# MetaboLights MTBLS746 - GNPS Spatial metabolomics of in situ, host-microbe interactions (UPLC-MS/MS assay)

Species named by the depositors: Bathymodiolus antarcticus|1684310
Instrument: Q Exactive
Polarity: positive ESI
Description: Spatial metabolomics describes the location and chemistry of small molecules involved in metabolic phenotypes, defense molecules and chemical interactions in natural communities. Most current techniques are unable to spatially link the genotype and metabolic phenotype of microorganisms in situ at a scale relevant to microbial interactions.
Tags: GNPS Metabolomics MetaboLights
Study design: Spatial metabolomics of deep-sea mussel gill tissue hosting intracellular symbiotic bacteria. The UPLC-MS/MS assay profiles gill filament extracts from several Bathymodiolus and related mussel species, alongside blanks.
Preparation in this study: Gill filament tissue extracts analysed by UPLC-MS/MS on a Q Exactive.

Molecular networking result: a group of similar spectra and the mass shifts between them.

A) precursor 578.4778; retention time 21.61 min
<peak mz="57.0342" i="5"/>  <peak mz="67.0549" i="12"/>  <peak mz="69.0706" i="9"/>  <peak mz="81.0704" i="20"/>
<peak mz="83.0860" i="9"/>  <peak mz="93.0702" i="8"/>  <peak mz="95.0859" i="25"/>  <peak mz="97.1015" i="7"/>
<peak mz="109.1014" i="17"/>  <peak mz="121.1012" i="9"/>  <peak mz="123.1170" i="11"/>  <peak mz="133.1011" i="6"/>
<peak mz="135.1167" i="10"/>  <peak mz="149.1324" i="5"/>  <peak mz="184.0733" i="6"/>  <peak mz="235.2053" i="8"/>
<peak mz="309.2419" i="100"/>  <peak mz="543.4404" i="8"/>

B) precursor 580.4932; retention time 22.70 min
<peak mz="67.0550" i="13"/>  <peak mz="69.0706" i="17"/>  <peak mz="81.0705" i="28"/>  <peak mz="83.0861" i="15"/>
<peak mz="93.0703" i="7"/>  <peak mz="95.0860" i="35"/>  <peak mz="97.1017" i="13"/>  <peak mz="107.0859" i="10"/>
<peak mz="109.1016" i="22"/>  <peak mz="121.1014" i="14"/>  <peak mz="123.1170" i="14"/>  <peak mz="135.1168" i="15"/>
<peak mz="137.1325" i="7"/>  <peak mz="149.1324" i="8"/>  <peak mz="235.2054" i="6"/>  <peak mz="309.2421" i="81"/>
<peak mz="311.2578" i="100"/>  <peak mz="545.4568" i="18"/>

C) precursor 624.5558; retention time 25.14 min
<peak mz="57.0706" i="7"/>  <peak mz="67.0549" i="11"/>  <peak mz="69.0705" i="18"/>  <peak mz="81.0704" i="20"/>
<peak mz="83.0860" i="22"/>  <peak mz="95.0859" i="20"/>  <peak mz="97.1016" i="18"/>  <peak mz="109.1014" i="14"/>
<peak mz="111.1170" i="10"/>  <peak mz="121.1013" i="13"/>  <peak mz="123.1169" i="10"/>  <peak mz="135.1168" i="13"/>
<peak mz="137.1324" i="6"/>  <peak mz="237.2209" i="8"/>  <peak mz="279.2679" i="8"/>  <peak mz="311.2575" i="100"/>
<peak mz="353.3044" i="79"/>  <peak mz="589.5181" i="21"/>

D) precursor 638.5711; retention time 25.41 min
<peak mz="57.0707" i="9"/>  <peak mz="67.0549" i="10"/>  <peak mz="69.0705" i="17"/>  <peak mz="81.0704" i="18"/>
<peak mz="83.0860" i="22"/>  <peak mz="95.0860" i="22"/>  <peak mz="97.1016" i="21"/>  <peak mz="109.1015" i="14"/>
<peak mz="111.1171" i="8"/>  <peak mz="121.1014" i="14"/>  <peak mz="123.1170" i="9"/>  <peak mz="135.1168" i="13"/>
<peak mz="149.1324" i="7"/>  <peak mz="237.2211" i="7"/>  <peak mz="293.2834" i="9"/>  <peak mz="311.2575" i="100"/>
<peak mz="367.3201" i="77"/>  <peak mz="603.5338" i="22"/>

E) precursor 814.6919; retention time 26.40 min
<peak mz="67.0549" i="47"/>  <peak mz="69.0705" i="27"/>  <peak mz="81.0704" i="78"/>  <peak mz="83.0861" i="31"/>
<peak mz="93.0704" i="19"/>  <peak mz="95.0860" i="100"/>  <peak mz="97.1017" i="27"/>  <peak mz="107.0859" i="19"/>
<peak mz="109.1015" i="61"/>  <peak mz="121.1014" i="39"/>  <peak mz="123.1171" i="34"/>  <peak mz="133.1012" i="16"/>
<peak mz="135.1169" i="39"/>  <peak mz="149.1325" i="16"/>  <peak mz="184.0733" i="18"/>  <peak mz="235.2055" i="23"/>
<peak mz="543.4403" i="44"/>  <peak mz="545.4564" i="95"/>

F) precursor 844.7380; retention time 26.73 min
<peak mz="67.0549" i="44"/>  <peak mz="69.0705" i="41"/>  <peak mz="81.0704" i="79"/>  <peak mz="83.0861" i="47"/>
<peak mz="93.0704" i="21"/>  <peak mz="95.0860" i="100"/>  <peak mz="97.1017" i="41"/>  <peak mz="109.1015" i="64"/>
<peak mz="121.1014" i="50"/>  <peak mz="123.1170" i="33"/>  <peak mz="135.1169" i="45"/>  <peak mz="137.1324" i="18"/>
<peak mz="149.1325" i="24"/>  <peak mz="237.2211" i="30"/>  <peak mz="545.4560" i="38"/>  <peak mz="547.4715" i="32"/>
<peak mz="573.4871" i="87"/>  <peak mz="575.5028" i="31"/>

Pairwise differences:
E vs A: delta m/z 236.2141, +C16H28O
E vs B: delta m/z 234.1987, +C16H26O
F vs E: delta m/z 30.0461, +C2H6
D vs B: delta m/z 58.0779, +C4H10
C vs B: delta m/z 44.0627, +C3H8

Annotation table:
A: DG 16:2_16:2, C35H60O5, [M+NH4]+; diacylglycerol by its class-specific fragments. Chain lengths come from the fragments; sn-positions and double-bond positions are open.
E: Level 3: TG 48:5 | C51H88O6 | [M+NH4]+. Sum composition; the individual chains are not resolved.
B: Fragments are those of a diacylglycerol. Mass fits DG 16:1_16:2, C35H62O5, as [M+NH4]+. Chain lengths come from the fragments; sn-positions and double-bond positions are open.
F: triacylglycerol; TG 50:4; C53H94O6; [M+NH4]+. Only the total of carbons and double bonds is known.
D: [M+NH4]+ of DG 16:1_20:1, C39H72O5 (rule-based lipid annotation).
C: [M+NH4]+ of DG 16:1_19:1, C38H70O5 (rule-based lipid annotation).
